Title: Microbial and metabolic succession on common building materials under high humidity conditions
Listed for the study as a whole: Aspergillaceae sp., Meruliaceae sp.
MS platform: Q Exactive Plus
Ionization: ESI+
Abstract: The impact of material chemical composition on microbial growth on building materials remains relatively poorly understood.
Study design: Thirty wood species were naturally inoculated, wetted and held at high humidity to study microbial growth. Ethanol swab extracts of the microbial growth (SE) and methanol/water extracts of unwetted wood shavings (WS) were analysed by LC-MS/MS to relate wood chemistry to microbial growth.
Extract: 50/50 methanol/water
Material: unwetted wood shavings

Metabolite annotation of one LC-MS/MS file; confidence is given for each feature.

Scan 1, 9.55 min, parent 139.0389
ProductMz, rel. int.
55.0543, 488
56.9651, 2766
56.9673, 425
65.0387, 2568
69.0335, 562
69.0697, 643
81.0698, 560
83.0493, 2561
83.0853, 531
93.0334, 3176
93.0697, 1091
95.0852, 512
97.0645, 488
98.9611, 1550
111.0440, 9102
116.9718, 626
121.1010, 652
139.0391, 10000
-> Ion formula C7H7O3+; adduct and structure open. May be an in-source fragment.
Peak assignments: m/z 55.0543 C4H7+ | m/z 65.0387 C5H5+ | m/z 69.0335 C4H5O+ | m/z 83.0493 C5H7O+ | m/z 93.0334 C6H5O+ | m/z 111.0440 C6H7O2+ | m/z 139.0391 C7H7O3+ (precursor)

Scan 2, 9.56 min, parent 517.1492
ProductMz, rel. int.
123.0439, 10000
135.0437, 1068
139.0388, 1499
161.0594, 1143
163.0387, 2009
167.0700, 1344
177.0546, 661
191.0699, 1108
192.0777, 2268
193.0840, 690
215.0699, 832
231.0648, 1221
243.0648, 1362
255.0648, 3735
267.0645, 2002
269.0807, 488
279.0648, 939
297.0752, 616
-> Ion C29H25O9+, likely [M+H]+ of C29H24O9; structure open.
Peak assignments: m/z 123.0439 C7H7O2+ | m/z 135.0437 C8H7O2+ | m/z 139.0388 C7H7O3+ | m/z 161.0594 C10H9O2+ | m/z 163.0387 C9H7O3+ | m/z 167.0700 C9H11O3+ | m/z 177.0546 C10H9O3+ | m/z 191.0699 C11H11O3+ | m/z 192.0777 C11H12O3+• | m/z 215.0699 C13H11O3+ | m/z 231.0648 C13H11O4+ | m/z 243.0648 C14H11O4+ | m/z 255.0648 C15H11O4+ | m/z 267.0645 C16H11O4+ | m/z 269.0807 C16H13O4+ | m/z 279.0648 C17H11O4+ | m/z 297.0752 C17H13O5+

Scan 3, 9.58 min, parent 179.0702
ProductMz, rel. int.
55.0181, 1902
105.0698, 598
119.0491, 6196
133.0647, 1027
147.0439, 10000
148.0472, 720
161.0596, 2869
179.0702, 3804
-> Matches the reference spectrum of Coniferyl aldehyde. Formula C10H10O3, ion [M+H]+, structure C(=CC=O)c1ccc(O)c(OC)c1. A positional isomer or stereoisomer could give the same spectrum. (Benzenoids > Phenols).
Peak assignments: m/z 55.0181 C3H3O+ | m/z 105.0698 C8H9+ | m/z 119.0491 C8H7O+ | m/z 133.0647 C9H9O+ | m/z 147.0439 C9H7O2+ coumaroyl acylium | m/z 161.0596 C10H9O2+ | m/z 179.0702 C10H11O3+ (precursor)

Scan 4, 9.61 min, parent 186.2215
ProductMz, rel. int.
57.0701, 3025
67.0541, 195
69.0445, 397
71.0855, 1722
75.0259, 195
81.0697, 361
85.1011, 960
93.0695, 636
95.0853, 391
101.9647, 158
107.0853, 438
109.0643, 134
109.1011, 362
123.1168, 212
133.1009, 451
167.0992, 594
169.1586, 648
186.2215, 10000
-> Ion formula C12H28N+; adduct and structure open. Class: Organonitrogen compounds.
Peak assignments: m/z 57.0701 C4H9+ | m/z 71.0855 C5H11+ | m/z 85.1011 C6H13+ | m/z 186.2215 C12H28N+ (precursor)

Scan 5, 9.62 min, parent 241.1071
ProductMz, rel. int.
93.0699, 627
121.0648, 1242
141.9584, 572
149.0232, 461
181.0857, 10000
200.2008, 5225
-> Ion C12H17O5+, likely [M+H]+ of C12H16O5; structure open.
Peak assignments: m/z 93.0699 C7H9+ | m/z 121.0648 C8H9O+ | m/z 181.0857 C10H13O3+

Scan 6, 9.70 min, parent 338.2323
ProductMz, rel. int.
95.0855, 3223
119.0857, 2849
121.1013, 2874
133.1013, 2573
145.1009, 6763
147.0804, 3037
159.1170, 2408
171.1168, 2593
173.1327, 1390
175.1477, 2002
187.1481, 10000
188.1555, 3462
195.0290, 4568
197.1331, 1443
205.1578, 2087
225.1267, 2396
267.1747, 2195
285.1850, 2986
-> Ion C19H32NO4+, likely [M+NH4]+ of C19H28O4; structure open.
Peak assignments: m/z 95.0855 C7H11+ | m/z 119.0857 C9H11+ | m/z 121.1013 C9H13+ | m/z 133.1013 C10H13+ | m/z 145.1009 C11H13+ | m/z 147.0804 C10H11O+ | m/z 159.1170 C12H15+ | m/z 171.1168 C13H15+ | m/z 173.1327 C13H17+ | m/z 175.1477 C13H19+ | m/z 187.1481 C14H19+ | m/z 188.1555 C14H20+• | m/z 205.1578 C14H21O+ | m/z 225.1267 C16H17O+ | m/z 267.1747 C19H23O+ | m/z 285.1850 C19H25O2+

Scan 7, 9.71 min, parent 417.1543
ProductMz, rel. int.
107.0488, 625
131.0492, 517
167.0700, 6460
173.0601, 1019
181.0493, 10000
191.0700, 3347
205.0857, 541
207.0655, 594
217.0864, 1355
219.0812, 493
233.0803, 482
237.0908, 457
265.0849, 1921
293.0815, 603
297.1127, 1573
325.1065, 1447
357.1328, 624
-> Ion formula C22H25O8+; adduct and structure open. Class: Furanoid lignans.
Peak assignments: m/z 107.0488 C7H7O+ | m/z 131.0492 C9H7O+ | m/z 167.0700 C9H11O3+ | m/z 173.0601 C11H9O2+ | m/z 181.0493 C9H9O4+ | m/z 191.0700 C11H11O3+ | m/z 205.0857 C12H13O3+ | m/z 207.0655 C11H11O4+ | m/z 217.0864 C13H13O3+ | m/z 219.0812 C16H11O+ | m/z 233.0803 C13H13O4+ | m/z 237.0908 C16H13O2+ | m/z 265.0849 C17H13O3+ | m/z 297.1127 C18H17O4+ | m/z 325.1065 C19H17O5+ | m/z 357.1328 C20H21O6+

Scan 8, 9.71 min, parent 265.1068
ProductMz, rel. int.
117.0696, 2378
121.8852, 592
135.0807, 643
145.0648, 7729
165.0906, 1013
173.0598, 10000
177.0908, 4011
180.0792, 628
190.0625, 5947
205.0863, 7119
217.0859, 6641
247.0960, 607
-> Ion formula C14H17O5+; adduct and structure open.
Peak assignments: m/z 117.0696 C9H9+ | m/z 135.0807 C9H11O+ | m/z 145.0648 C10H9O+ | m/z 165.0906 C10H13O2+ | m/z 173.0598 C11H9O2+ | m/z 177.0908 C11H13O2+ | m/z 190.0625 C11H10O3+• | m/z 205.0863 C12H13O3+ | m/z 217.0859 C13H13O3+ | m/z 247.0960 C14H15O4+

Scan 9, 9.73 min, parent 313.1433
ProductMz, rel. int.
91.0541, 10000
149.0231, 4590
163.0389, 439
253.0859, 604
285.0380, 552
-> [M+H]+ of C19H20O4: Benzyl butyl phthalate, CCCCOC(=O)c1ccccc1C(=O)OCc1ccccc1, or an isomer much like it. Class: Benzene and substituted derivatives.
Peak assignments: m/z 91.0541 C7H7+ | m/z 149.0231 C8H5O3+ | m/z 163.0389 C9H7O3+ | m/z 253.0859 C16H13O3+
Candidates for C19H20O4 [M+H]+, with the chance of each: Benzyl butyl phthalate, CCCCOC(=O)c1ccccc1C(=O)OCc1ccccc1: 47% | not listed: 53%

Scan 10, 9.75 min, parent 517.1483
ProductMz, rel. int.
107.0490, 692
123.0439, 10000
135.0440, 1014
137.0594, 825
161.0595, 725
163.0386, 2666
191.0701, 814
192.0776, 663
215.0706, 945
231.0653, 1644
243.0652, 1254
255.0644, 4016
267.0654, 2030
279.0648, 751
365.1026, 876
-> Ion C29H25O9+, likely [M+H]+ of C29H24O9; structure open.
Peak assignments: m/z 107.0490 C7H7O+ | m/z 123.0439 C7H7O2+ | m/z 135.0440 C8H7O2+ | m/z 137.0594 C8H9O2+ | m/z 161.0595 C10H9O2+ | m/z 163.0386 C9H7O3+ | m/z 191.0701 C11H11O3+ | m/z 215.0706 C13H11O3+ | m/z 231.0653 C13H11O4+ | m/z 243.0652 C14H11O4+ | m/z 255.0644 C15H11O4+ | m/z 267.0654 C16H11O4+ | m/z 279.0648 C17H11O4+ | m/z 365.1026 C21H17O6+

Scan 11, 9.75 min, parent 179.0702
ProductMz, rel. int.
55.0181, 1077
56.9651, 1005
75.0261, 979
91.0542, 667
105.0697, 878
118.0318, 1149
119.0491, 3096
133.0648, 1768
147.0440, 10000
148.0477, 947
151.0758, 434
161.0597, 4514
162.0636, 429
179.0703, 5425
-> Putatively Coniferyl aldehyde (C10H10O3, [M+H]+): COc1cc(C=CC=O)ccc1O. Compound class: Benzenoids / Phenols.
Peak assignments: m/z 55.0181 C3H3O+ | m/z 91.0542 C7H7+ benzyl/tropylium | m/z 105.0697 C8H9+ | m/z 119.0491 C8H7O+ | m/z 133.0648 C9H9O+ | m/z 147.0440 C9H7O2+ coumaroyl acylium | m/z 151.0758 C9H11O2+ | m/z 161.0597 C10H9O2+ | m/z 179.0703 C10H11O3+ (precursor)

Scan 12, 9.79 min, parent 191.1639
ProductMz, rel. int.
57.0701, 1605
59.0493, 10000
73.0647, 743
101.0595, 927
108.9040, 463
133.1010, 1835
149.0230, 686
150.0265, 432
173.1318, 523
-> Ion C10H23O3+, likely [M+H]+ of C10H22O3; structure open. Class: Organooxygen compounds.
Peak assignments: m/z 57.0701 C4H9+ | m/z 59.0493 C3H7O+ | m/z 73.0647 C4H9O+ | m/z 101.0595 C5H9O2+
Candidates for C10H22O3 [M+H]+, with the chance of each: 1-(1-butoxypropan-2-yloxy)propan-2-ol, CCCCOCC(C)OCC(C)O: 17% | 3-(3-butoxypropoxy)propan-1-ol, CCCCOCCCOCCCO (in silico): 3% | not listed: 80%

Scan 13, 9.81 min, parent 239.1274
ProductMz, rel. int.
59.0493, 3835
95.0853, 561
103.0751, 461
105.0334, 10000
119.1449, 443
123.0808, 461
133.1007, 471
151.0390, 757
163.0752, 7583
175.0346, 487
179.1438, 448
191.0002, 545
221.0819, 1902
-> Ion C13H19O4+, likely [M+H]+ of C13H18O4; structure open.
Peak assignments: m/z 59.0493 C3H7O+ | m/z 95.0853 C7H11+ | m/z 103.0751 C5H11O2+ | m/z 105.0334 C7H5O+ | m/z 123.0808 C8H11O+ | m/z 133.1007 C10H13+ | m/z 151.0390 C8H7O3+ | m/z 163.0752 C10H11O2+
Candidates for C13H18O4 [M+H]+, with the chance of each: 2-[2-(2-methoxyethoxy)ethoxy]-1-phenylethanone, COCCOCCOCC(=O)c1ccccc1: 14% | 1-(2-hydroxypropoxy)propan-2-yl benzoate, CC(O)COCC(C)OC(=O)c1ccccc1: 9% | not listed: 77%

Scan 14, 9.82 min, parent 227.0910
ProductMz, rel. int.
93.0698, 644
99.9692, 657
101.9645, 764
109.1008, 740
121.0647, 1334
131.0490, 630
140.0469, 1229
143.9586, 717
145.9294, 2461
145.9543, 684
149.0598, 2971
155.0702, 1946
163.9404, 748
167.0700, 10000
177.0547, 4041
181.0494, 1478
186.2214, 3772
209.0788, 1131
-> Ion C11H15O5+, likely [M+H]+ of C11H14O5; structure open.
Peak assignments: m/z 93.0698 C7H9+ | m/z 109.1008 C8H13+ | m/z 121.0647 C8H9O+ | m/z 131.0490 C9H7O+ | m/z 140.0469 C7H8O3+• | m/z 149.0598 C9H9O2+ | m/z 155.0702 C8H11O3+ | m/z 167.0700 C9H11O3+ | m/z 177.0547 C10H9O3+ | m/z 181.0494 C9H9O4+

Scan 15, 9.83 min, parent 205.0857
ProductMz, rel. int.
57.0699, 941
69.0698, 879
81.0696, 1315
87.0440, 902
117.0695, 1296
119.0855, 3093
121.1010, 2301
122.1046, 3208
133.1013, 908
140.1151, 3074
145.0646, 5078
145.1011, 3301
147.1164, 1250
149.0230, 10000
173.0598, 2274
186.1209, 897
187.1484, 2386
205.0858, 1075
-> Ion formula C12H13O3+; adduct and structure open.
Peak assignments: m/z 57.0699 C4H9+ | m/z 69.0698 C5H9+ | m/z 81.0696 C6H9+ | m/z 87.0440 C4H7O2+ | m/z 117.0695 C9H9+ | m/z 119.0855 C9H11+ | m/z 121.1010 C9H13+ | m/z 133.1013 C10H13+ | m/z 145.0646 C10H9O+ | m/z 149.0230 C8H5O3+ | m/z 173.0598 C11H9O2+ | m/z 205.0858 C12H13O3+ (precursor)
Candidates for C12H14O4 [M+H-H2O]+, with the chance of each: Monobutyl phthalate, CCCCOC(=O)c1ccccc1C(=O)O: 12% | not listed: 88%

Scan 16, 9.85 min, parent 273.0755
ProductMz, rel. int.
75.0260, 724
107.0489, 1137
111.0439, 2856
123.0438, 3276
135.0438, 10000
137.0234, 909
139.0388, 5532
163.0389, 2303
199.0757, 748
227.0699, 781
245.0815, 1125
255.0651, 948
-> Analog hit: Dihydrodaidzein | O=C1c2ccc(O)cc2OCC1c1ccc(O)cc1 | [M+H]+ | delta +15.9949 | +O. Ion C15H13O5+, neutral C15H12O5. Likely change: an extra oxygen (hydroxylated or oxidized form). The scaffold is a hypothesis.
Peak assignments: m/z 107.0489 C7H7O+ | m/z 111.0439 C6H7O2+ | m/z 123.0438 C7H7O2+ | m/z 135.0438 C8H7O2+ | m/z 137.0234 C7H5O3+ | m/z 139.0388 C7H7O3+ | m/z 163.0389 C9H7O3+ | m/z 199.0757 C13H11O2+ | m/z 227.0699 C14H11O3+ | m/z 245.0815 C14H13O4+ | m/z 255.0651 C15H11O4+

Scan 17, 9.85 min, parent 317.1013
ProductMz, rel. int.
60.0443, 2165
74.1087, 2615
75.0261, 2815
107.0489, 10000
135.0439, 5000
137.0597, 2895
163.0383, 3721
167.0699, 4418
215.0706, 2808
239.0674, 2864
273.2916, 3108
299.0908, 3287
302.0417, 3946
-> Ion formula C17H17O6+; adduct and structure open.
Peak assignments: m/z 107.0489 C7H7O+ | m/z 135.0439 C8H7O2+ | m/z 137.0597 C8H9O2+ | m/z 163.0383 C9H7O3+ | m/z 167.0699 C9H11O3+ | m/z 215.0706 C13H11O3+ | m/z 299.0908 C17H15O5+
Candidates for C17H16O6 [M+H]+, with the chance of each: violanone, COc1ccc(C2COc3cc(O)ccc3C2=O)c(OC)c1O: 17% | Lespedeol C, COc1c(O)ccc(C2COc3cc(O)ccc3C2=O)c1OC: 7% | COc1cc(O)c(C2COc3cc(O)ccc3C2=O)cc1OC: 7% | not listed: 69%

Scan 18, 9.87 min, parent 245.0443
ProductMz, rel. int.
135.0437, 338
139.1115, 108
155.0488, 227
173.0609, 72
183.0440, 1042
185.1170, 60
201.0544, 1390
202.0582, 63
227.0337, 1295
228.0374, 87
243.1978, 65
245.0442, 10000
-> Ion formula C13H9O5+; adduct and structure open.
Peak assignments: m/z 155.0488 C11H7O+ | m/z 183.0440 C12H7O2+ | m/z 201.0544 C12H9O3+ | m/z 227.0337 C13H7O4+ | m/z 245.0442 C13H9O5+ (precursor)

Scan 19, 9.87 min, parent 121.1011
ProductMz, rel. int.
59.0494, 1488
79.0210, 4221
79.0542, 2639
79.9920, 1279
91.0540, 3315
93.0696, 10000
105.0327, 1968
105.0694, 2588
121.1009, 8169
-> Ion formula C9H13+; adduct and structure open.
Peak assignments: m/z 79.0542 C6H7+ | m/z 91.0540 C7H7+ | m/z 93.0696 C7H9+ | m/z 105.0694 C8H9+ | m/z 121.1009 C9H13+ (precursor)

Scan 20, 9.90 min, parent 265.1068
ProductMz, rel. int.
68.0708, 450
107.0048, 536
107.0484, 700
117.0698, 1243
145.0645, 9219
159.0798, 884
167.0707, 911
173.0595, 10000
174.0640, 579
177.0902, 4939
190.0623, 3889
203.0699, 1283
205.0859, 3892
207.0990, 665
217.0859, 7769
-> Ion formula C14H17O5+; adduct and structure open.
Peak assignments: m/z 107.0484 C7H7O+ | m/z 117.0698 C9H9+ | m/z 145.0645 C10H9O+ | m/z 159.0798 C11H11O+ | m/z 167.0707 C9H11O3+ | m/z 173.0595 C11H9O2+ | m/z 177.0902 C11H13O2+ | m/z 190.0623 C11H10O3+• | m/z 203.0699 C12H11O3+ | m/z 205.0859 C12H13O3+ | m/z 217.0859 C13H13O3+

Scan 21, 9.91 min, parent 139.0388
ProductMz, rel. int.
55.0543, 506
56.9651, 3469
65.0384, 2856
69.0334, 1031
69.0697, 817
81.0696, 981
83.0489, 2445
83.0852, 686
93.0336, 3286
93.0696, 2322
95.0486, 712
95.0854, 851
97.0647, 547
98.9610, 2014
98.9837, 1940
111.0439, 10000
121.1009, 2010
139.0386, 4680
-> Ion formula C7H7O3+; adduct and structure open.
Peak assignments: m/z 55.0543 C4H7+ | m/z 65.0384 C5H5+ | m/z 69.0334 C4H5O+ | m/z 83.0489 C5H7O+ | m/z 93.0336 C6H5O+ | m/z 95.0486 C6H7O+ | m/z 111.0439 C6H7O2+ | m/z 139.0386 C7H7O3+ (precursor)

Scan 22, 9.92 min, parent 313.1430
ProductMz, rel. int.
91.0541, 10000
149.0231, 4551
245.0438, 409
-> [M+H]+ of C19H20O4: Benzyl butyl phthalate, CCCCOC(=O)c1ccccc1C(=O)OCc1ccccc1, or an isomer much like it. Class: Benzene and substituted derivatives.
Peak assignments: m/z 91.0541 C7H7+ | m/z 149.0231 C8H5O3+
Candidates for C19H20O4 [M+H]+, with the chance of each: Benzyl butyl phthalate, CCCCOC(=O)c1ccccc1C(=O)OCc1ccccc1: 48% | not listed: 52%

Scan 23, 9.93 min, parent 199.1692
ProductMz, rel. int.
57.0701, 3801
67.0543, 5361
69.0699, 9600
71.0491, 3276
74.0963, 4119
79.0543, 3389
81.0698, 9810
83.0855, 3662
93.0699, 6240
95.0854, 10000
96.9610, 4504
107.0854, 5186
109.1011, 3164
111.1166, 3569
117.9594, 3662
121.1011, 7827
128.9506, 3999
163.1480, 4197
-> Ion C12H23O2+, likely [M+H]+ of C12H22O2; structure open.
Peak assignments: m/z 57.0701 C4H9+ | m/z 67.0543 C5H7+ | m/z 69.0699 C5H9+ | m/z 71.0491 C4H7O+ | m/z 79.0543 C6H7+ | m/z 81.0698 C6H9+ | m/z 83.0855 C6H11+ | m/z 93.0699 C7H9+ | m/z 95.0854 C7H11+ | m/z 107.0854 C8H11+ | m/z 109.1011 C8H13+ | m/z 111.1166 C8H15+ | m/z 121.1011 C9H13+ | m/z 163.1480 C12H19+

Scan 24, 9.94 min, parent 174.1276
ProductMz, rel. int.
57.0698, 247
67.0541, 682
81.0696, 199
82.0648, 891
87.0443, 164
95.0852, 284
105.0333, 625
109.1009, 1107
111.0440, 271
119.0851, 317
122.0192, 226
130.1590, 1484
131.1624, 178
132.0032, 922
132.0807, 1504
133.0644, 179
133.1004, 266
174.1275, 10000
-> Ion formula C12H16N+; adduct and structure open.
Peak assignments: m/z 57.0698 C4H9+ | m/z 67.0541 C5H7+ | m/z 81.0696 C6H9+ | m/z 82.0648 C5H8N+ | m/z 95.0852 C7H11+ | m/z 109.1009 C8H13+ | m/z 119.0851 C9H11+ | m/z 132.0807 C9H10N+ | m/z 133.1004 C10H13+ | m/z 174.1275 C12H16N+ (precursor)

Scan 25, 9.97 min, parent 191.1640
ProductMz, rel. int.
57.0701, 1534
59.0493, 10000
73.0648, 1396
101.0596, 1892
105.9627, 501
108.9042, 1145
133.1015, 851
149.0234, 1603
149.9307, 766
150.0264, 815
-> Ion C10H23O3+, likely [M+H]+ of C10H22O3; structure open. Class: Organooxygen compounds.
Peak assignments: m/z 57.0701 C4H9+ | m/z 59.0493 C3H7O+ | m/z 73.0648 C4H9O+ | m/z 101.0596 C5H9O2+
Candidates for C10H22O3 [M+H]+, with the chance of each: 1-(1-butoxypropan-2-yloxy)propan-2-ol, CCCCOCC(C)OCC(C)O: 17% | 3-(3-butoxypropoxy)propan-1-ol, CCCCOCCCOCCCO (in silico): 3% | not listed: 80%

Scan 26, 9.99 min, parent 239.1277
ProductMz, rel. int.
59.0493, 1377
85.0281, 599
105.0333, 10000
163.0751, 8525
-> Ion C13H19O4+, likely [M+H]+ of C13H18O4; structure open. Class: Benzene and substituted derivatives.
Peak assignments: m/z 59.0493 C3H7O+ | m/z 85.0281 C4H5O2+ | m/z 105.0333 C7H5O+ | m/z 163.0751 C10H11O2+

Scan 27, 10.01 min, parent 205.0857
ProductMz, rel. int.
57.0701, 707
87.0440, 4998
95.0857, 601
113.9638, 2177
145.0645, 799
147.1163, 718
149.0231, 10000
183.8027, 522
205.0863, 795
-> Ion formula C12H13O3+; adduct and structure open.
Peak assignments: m/z 57.0701 C4H9+ | m/z 87.0440 C4H7O2+ | m/z 145.0645 C10H9O+ | m/z 149.0231 C8H5O3+ | m/z 205.0863 C12H13O3+ (precursor)

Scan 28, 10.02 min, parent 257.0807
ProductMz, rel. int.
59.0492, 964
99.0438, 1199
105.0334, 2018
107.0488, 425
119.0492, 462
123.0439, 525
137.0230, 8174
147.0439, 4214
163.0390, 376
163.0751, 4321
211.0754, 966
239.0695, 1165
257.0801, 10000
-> Ion C15H13O4+, likely [M+H]+ of C15H12O4; structure open.
Peak assignments: m/z 59.0492 C3H7O+ | m/z 99.0438 C5H7O2+ | m/z 105.0334 C7H5O+ | m/z 107.0488 C7H7O+ | m/z 119.0492 C8H7O+ | m/z 123.0439 C7H7O2+ | m/z 137.0230 C7H5O3+ | m/z 147.0439 C9H7O2+ | m/z 163.0390 C9H7O3+ | m/z 211.0754 C14H11O2+ | m/z 239.0695 C15H11O3+ | m/z 257.0801 C15H13O4+ (precursor)
Candidates for C15H12O4 [M+H]+, with the chance of each: isoliquiritigenin, O=C(C=Cc1ccc(O)cc1)c1ccc(O)cc1O: 7% | 2,6-dihydroxy-2-phenyl-3H-chromen-4-one, O=C1CC(O)(c2ccccc2)Oc2ccc(O)cc21: 6% | not listed: 87%

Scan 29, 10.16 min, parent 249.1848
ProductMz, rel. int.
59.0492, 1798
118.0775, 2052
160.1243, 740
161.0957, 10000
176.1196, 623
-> Ion formula C16H25O2+; adduct and structure open. May be an in-source fragment.
Peak assignments: m/z 59.0492 C3H7O+ | m/z 118.0775 C9H10+• | m/z 161.0957 C11H13O+
